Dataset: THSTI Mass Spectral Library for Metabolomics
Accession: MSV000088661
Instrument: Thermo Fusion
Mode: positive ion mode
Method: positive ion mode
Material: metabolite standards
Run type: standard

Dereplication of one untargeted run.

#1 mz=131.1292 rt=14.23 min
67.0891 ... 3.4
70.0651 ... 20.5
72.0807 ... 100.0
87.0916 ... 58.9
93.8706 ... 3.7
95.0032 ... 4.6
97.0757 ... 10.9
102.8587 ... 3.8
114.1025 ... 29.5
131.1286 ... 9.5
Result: Likely formula C5H14N4 ([M+H]+, ion C5H15N4+). Likely class: Organonitrogen compounds. (p = 0.96).
Peak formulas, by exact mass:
- 131.1286 C5H15N4+ (precursor)
- 114.1025 C5H12N3+ loss of NH3
- 87.0916 C4H11N2+ loss of CH4N2
- 72.0807 C4H10N+ loss of CH5N3
- 70.0651 C4H8N+ loss of CH7N3
Chance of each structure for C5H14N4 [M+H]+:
- Agmatine, N=C(N)NCCCCN: 22%
- none of these: 78%

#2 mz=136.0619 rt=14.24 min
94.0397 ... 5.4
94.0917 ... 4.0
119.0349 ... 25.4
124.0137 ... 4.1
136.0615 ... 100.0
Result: The ion is C5H6N5+. Likely class: Imidazopyrimidines. (p = 1.00).
Peak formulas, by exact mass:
- 136.0615 C5H6N5+ (precursor)
- 119.0349 C5H3N4+ loss of NH3
- 94.0397 C4H4N3+ loss of CH2N2

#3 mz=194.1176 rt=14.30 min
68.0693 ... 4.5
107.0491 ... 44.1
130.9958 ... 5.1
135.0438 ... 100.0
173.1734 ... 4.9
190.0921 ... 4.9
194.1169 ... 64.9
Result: The ion is C11H16NO2+. (p = 1.00).
Peak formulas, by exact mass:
- 194.1169 C11H16NO2+ (precursor)
- 135.0438 C8H7O2+ loss of C3H9N
- 107.0491 C7H7O+ loss of C4H9NO
Chance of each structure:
- (4-carboxyphenyl)methyl-trimethylazanium, C[N+](C)(C)Cc1ccc(C(=O)O)cc1 as [M]+: 14%
- 2-phenyl-2-(trimethylazaniumyl)acetate, C[N+](C)(C)C(C(=O)[O-])c1ccccc1 as [M+H]+: 3%
- C[N+](C)(C)CC(=O)c1ccc(O)cc1 as [M]+ (in silico): 3%
- none of these: 80%

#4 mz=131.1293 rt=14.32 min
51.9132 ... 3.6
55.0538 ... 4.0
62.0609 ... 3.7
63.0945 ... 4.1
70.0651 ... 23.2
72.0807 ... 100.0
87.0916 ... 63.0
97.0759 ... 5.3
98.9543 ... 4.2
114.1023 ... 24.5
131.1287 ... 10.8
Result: Likely formula C5H14N4 ([M+H]+, ion C5H15N4+). Likely class: Organonitrogen compounds. (p = 0.95).
Peak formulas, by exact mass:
- 131.1287 C5H15N4+ (precursor)
- 114.1023 C5H12N3+ loss of NH3
- 87.0916 C4H11N2+ loss of CH4N2
- 72.0807 C4H10N+ loss of CH5N3
- 70.0651 C4H8N+ loss of CH7N3
Chance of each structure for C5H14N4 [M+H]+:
- Agmatine, N=C(N)NCCCCN: 21%
- none of these: 79%

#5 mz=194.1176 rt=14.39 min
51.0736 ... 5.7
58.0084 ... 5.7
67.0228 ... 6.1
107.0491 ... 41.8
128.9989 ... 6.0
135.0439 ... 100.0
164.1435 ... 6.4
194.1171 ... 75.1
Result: The ion is C11H16NO2+. (p = 0.99).
Peak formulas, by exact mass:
- 194.1171 C11H16NO2+ (precursor)
- 135.0439 C8H7O2+ loss of C3H9N
- 107.0491 C7H7O+ loss of C4H9NO

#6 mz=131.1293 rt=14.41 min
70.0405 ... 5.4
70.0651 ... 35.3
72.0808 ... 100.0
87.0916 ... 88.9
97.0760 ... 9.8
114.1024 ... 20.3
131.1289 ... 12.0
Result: Likely formula C5H14N4 ([M+H]+, ion C5H15N4+). Likely class: Organonitrogen compounds. (p = 0.98).
Peak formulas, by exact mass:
- 131.1289 C5H15N4+ (precursor)
- 114.1024 C5H12N3+ loss of NH3
- 87.0916 C4H11N2+ loss of CH4N2
- 72.0808 C4H10N+ loss of CH5N3
- 70.0651 C4H8N+ loss of CH7N3
Chance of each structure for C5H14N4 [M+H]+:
- Agmatine, N=C(N)NCCCCN: 24%
- N=C(N)C(N)CCCN (in silico): 3%
- none of these: 73%

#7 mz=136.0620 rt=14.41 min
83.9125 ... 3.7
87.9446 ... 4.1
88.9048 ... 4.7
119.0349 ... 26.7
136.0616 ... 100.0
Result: The ion is C5H6N5+. (p = 1.00).
Peak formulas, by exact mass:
- 136.0616 C5H6N5+ (precursor)
- 119.0349 C5H3N4+ loss of NH3

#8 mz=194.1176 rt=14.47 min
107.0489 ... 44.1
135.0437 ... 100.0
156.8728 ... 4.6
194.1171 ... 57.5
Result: The ion is C11H16NO2+. (p = 0.99).
Peak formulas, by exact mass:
- 194.1171 C11H16NO2+ (precursor)
- 135.0437 C8H7O2+ loss of C3H9N
- 107.0489 C7H7O+ loss of C4H9NO

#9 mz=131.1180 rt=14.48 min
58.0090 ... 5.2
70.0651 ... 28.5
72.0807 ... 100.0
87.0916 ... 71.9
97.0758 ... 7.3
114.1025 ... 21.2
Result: Likely formula C6H14N2O ([M+H]+, ion C6H15N2O+). (p = 0.95).
Peak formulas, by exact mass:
- 97.0758 C5H9N2+ loss of CH6O
- 87.0916 C4H11N2+ loss of C2H4O
- 72.0807 C4H10N+ loss of C2H5NO
- 70.0651 C4H8N+ loss of C2H7NO

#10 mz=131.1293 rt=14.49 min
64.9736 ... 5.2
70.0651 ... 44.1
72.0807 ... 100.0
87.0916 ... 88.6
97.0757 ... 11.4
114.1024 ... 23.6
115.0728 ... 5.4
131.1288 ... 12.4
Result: Likely formula C5H14N4 ([M+H]+, ion C5H15N4+). Likely class: Organonitrogen compounds. (p = 0.98).
Peak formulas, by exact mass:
- 131.1288 C5H15N4+ (precursor)
- 114.1024 C5H12N3+ loss of NH3
- 87.0916 C4H11N2+ loss of CH4N2
- 72.0807 C4H10N+ loss of CH5N3
- 70.0651 C4H8N+ loss of CH7N3
Chance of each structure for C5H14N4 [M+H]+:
- Agmatine, N=C(N)NCCCCN: 24%
- N=C(N)C(N)CCCN (in silico): 3%
- none of these: 73%

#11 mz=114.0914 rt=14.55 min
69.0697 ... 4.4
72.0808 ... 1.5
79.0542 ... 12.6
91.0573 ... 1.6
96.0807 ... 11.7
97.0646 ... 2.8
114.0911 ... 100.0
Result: The ion is C6H12NO+. (p = 1.00).
Peak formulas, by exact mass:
- 114.0911 C6H12NO+ (precursor)
- 97.0646 C6H9O+ loss of NH3
- 96.0807 C6H10N+ loss of H2O
- 79.0542 C6H7+ loss of H2O + NH3
- 72.0808 C4H10N+ loss of C2H2O
- 69.0697 C5H9+ loss of CH3NO

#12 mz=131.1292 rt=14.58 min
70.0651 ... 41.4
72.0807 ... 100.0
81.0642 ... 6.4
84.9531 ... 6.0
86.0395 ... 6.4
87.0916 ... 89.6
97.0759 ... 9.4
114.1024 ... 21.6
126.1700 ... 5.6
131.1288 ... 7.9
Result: Likely formula C5H14N4 ([M+H]+, ion C5H15N4+). Likely class: Organonitrogen compounds. (p = 0.94).
Peak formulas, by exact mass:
- 131.1288 C5H15N4+ (precursor)
- 114.1024 C5H12N3+ loss of NH3
- 87.0916 C4H11N2+ loss of CH4N2
- 72.0807 C4H10N+ loss of CH5N3
- 70.0651 C4H8N+ loss of CH7N3
Chance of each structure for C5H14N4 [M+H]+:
- Agmatine, N=C(N)NCCCCN: 21%
- none of these: 79%

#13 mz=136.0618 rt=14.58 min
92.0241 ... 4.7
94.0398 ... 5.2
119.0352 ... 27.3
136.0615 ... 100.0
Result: The ion is C5H6N5+. (p = 1.00).
Peak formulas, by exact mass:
- 136.0615 C5H6N5+ (precursor)
- 119.0352 C5H3N4+ loss of NH3
- 94.0398 C4H4N3+ loss of CH2N2
- 92.0241 C4H2N3+ loss of CH4N2

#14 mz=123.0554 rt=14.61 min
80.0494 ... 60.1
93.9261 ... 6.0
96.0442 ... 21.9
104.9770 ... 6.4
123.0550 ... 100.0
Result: Likely formula C6H6N2O ([M+H]+, ion C6H7N2O+). (p = 0.98).
Peak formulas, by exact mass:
- 123.0550 C6H7N2O+ (precursor)
- 96.0442 C5H6NO+ loss of HCN
- 80.0494 C5H6N+ loss of HNCO
Chance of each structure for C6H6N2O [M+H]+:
- Nicotinamide, NC(=O)c1cccnc1: 30%
- Isonicotinamide, NC(=O)c1ccncc1: 30%
- none of these: 40%

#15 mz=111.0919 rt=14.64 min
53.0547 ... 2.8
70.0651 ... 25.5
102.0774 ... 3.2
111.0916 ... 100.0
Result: The ion is C6H11N2+. (p = 0.99).
Peak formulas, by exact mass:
- 111.0916 C6H11N2+ (precursor)
- 70.0651 C4H8N+ loss of C2H3N

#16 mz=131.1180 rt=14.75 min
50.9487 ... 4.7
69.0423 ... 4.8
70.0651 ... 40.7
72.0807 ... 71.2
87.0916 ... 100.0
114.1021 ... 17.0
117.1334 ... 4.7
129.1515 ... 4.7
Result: Likely formula C6H14N2O ([M+H]+, ion C6H15N2O+). (p = 0.96).
Peak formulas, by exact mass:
- 87.0916 C4H11N2+ loss of C2H4O
- 72.0807 C4H10N+ loss of C2H5NO
- 70.0651 C4H8N+ loss of C2H7NO

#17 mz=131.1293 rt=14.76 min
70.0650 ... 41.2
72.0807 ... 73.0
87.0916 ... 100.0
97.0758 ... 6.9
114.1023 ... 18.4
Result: Likely formula C5H14N4 ([M+H]+, ion C5H15N4+). Likely class: Organonitrogen compounds. (p = 0.98).
Peak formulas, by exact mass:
- 114.1023 C5H12N3+ loss of NH3
- 87.0916 C4H11N2+ loss of CH4N2
- 72.0807 C4H10N+ loss of CH5N3
- 70.0650 C4H8N+ loss of CH7N3
Chance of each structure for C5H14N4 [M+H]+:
- Agmatine, N=C(N)NCCCCN: 24%
- N=C(N)C(N)CCCN (in silico): 3%
- none of these: 73%

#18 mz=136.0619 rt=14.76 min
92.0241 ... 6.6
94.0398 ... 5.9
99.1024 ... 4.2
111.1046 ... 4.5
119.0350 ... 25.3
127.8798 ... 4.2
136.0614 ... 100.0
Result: The ion is C5H6N5+. Likely class: Imidazopyrimidines. (p = 1.00).
Peak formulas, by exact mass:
- 136.0614 C5H6N5+ (precursor)
- 119.0350 C5H3N4+ loss of NH3
- 94.0398 C4H4N3+ loss of CH2N2
- 92.0241 C4H2N3+ loss of CH4N2

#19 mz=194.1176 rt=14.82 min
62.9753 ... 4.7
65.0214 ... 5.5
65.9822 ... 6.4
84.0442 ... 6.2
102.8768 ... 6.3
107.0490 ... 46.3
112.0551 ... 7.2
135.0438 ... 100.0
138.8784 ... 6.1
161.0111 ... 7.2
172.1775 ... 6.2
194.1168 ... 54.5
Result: The ion is C11H16NO2+. (p = 0.98).
Peak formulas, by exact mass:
- 194.1168 C11H16NO2+ (precursor)
- 135.0438 C8H7O2+ loss of C3H9N
- 107.0490 C7H7O+ loss of C4H9NO
- 84.0442 C4H6NO+

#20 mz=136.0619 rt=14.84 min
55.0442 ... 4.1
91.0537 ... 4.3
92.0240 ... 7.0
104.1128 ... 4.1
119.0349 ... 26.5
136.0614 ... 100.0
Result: The ion is C5H6N5+. Likely class: Imidazopyrimidines. (p = 1.00).
Peak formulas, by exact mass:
- 136.0614 C5H6N5+ (precursor)
- 119.0349 C5H3N4+ loss of NH3
- 92.0240 C4H2N3+ loss of CH4N2

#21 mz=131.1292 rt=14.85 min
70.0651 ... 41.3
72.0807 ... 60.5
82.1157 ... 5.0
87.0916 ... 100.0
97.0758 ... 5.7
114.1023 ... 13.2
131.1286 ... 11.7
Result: Likely formula C5H14N4 ([M+H]+, ion C5H15N4+). Likely class: Organonitrogen compounds. (p = 0.98).
Peak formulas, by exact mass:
- 131.1286 C5H15N4+ (precursor)
- 114.1023 C5H12N3+ loss of NH3
- 87.0916 C4H11N2+ loss of CH4N2
- 72.0807 C4H10N+ loss of CH5N3
- 70.0651 C4H8N+ loss of CH7N3
Chance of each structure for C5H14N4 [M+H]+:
- Agmatine, N=C(N)NCCCCN: 24%
- N=C(N)C(N)CCCN (in silico): 3%
- none of these: 73%

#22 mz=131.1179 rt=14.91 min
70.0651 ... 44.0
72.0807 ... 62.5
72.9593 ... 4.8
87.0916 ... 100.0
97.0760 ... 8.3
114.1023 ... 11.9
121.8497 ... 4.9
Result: Likely formula C6H14N2O ([M+H]+, ion C6H15N2O+). (p = 0.96).
Peak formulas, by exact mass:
- 97.0760 C5H9N2+ loss of CH6O
- 87.0916 C4H11N2+ loss of C2H4O
- 72.0807 C4H10N+ loss of C2H5NO
- 70.0651 C4H8N+ loss of C2H7NO

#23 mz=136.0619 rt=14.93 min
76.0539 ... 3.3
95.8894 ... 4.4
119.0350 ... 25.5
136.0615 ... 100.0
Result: The ion is C5H6N5+. (p = 1.00).
Peak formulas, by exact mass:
- 136.0615 C5H6N5+ (precursor)
- 119.0350 C5H3N4+ loss of NH3

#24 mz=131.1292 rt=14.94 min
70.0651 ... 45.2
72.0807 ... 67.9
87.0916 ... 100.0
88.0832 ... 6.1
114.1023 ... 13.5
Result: Likely formula C5H14N4 ([M+H]+, ion C5H15N4+). Likely class: Organonitrogen compounds. (p = 0.98).
Peak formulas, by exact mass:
- 114.1023 C5H12N3+ loss of NH3
- 87.0916 C4H11N2+ loss of CH4N2
- 72.0807 C4H10N+ loss of CH5N3
- 70.0651 C4H8N+ loss of CH7N3
Chance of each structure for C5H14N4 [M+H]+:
- Agmatine, N=C(N)NCCCCN: 24%
- N=C(N)C(N)CCCN (in silico): 3%
- none of these: 73%

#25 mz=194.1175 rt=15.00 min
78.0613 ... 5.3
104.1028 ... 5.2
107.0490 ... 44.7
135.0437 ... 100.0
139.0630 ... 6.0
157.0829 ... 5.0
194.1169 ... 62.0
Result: The ion is C11H16NO2+. (p = 0.98).
Peak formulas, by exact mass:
- 194.1169 C11H16NO2+ (precursor)
- 135.0437 C8H7O2+ loss of C3H9N
- 107.0490 C7H7O+ loss of C4H9NO

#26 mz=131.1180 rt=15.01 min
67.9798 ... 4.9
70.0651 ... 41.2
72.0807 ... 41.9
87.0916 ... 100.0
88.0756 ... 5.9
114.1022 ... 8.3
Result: Likely formula C6H14N2O ([M+H]+, ion C6H15N2O+). (p = 0.96).
Peak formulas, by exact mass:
- 88.0756 C4H10NO+ loss of C2H5N
- 87.0916 C4H11N2+ loss of C2H4O
- 72.0807 C4H10N+ loss of C2H5NO
- 70.0651 C4H8N+ loss of C2H7NO

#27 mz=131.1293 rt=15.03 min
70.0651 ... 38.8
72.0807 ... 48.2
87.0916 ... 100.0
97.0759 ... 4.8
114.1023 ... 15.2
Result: Likely formula C5H14N4 ([M+H]+, ion C5H15N4+). Likely class: Organonitrogen compounds. (p = 0.98).
Peak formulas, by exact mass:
- 114.1023 C5H12N3+ loss of NH3
- 87.0916 C4H11N2+ loss of CH4N2
- 72.0807 C4H10N+ loss of CH5N3
- 70.0651 C4H8N+ loss of CH7N3
Chance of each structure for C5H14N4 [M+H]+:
- Agmatine, N=C(N)NCCCCN: 24%
- N=C(N)C(N)CCCN (in silico): 3%
- none of these: 73%

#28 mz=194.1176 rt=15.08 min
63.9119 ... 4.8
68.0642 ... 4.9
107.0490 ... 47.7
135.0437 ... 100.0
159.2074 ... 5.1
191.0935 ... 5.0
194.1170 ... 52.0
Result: The ion is C11H16NO2+. (p = 0.98).
Peak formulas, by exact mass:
- 194.1170 C11H16NO2+ (precursor)
- 135.0437 C8H7O2+ loss of C3H9N
- 107.0490 C7H7O+ loss of C4H9NO

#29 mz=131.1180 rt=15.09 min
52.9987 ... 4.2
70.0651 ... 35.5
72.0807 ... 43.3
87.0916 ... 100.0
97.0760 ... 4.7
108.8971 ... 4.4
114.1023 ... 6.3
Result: Likely formula C6H14N2O ([M+H]+, ion C6H15N2O+). (p = 0.96).
Peak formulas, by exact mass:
- 97.0760 C5H9N2+ loss of CH6O
- 87.0916 C4H11N2+ loss of C2H4O
- 72.0807 C4H10N+ loss of C2H5NO
- 70.0651 C4H8N+ loss of C2H7NO

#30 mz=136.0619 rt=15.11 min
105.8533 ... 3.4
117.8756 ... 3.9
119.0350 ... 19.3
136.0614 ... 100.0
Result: The ion is C5H6N5+. (p = 1.00).
Peak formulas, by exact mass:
- 136.0614 C5H6N5+ (precursor)
- 119.0350 C5H3N4+ loss of NH3

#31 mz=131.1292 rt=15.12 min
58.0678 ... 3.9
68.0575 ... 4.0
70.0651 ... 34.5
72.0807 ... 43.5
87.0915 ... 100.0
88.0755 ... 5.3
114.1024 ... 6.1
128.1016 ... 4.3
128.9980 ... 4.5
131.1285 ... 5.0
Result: Likely formula C5H14N4 ([M+H]+, ion C5H15N4+). Likely class: Organonitrogen compounds. (p = 0.98).
Peak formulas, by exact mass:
- 131.1285 C5H15N4+ (precursor)
- 114.1024 C5H12N3+ loss of NH3
- 87.0915 C4H11N2+ loss of CH4N2
- 72.0807 C4H10N+ loss of CH5N3
- 70.0651 C4H8N+ loss of CH7N3
Chance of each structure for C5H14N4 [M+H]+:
- Agmatine, N=C(N)NCCCCN: 24%
- N=C(N)C(N)CCCN (in silico): 3%
- none of these: 73%

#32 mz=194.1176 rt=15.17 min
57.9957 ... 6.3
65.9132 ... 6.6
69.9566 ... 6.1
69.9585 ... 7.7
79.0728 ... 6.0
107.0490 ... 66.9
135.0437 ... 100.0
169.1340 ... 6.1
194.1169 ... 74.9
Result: The ion is C11H16NO2+. (p = 0.99).
Peak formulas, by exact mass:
- 194.1169 C11H16NO2+ (precursor)
- 135.0437 C8H7O2+ loss of C3H9N
- 107.0490 C7H7O+ loss of C4H9NO

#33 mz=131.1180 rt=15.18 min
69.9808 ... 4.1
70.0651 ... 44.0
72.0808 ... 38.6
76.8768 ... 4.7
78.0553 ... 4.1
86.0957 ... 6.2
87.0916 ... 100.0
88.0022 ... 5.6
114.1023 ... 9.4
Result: Likely formula C6H14N2O ([M+H]+, ion C6H15N2O+). (p = 0.96).
Peak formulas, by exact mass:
- 87.0916 C4H11N2+ loss of C2H4O
- 86.0957 C5H12N+ loss of CH3NO
- 72.0808 C4H10N+ loss of C2H5NO
- 70.0651 C4H8N+ loss of C2H7NO
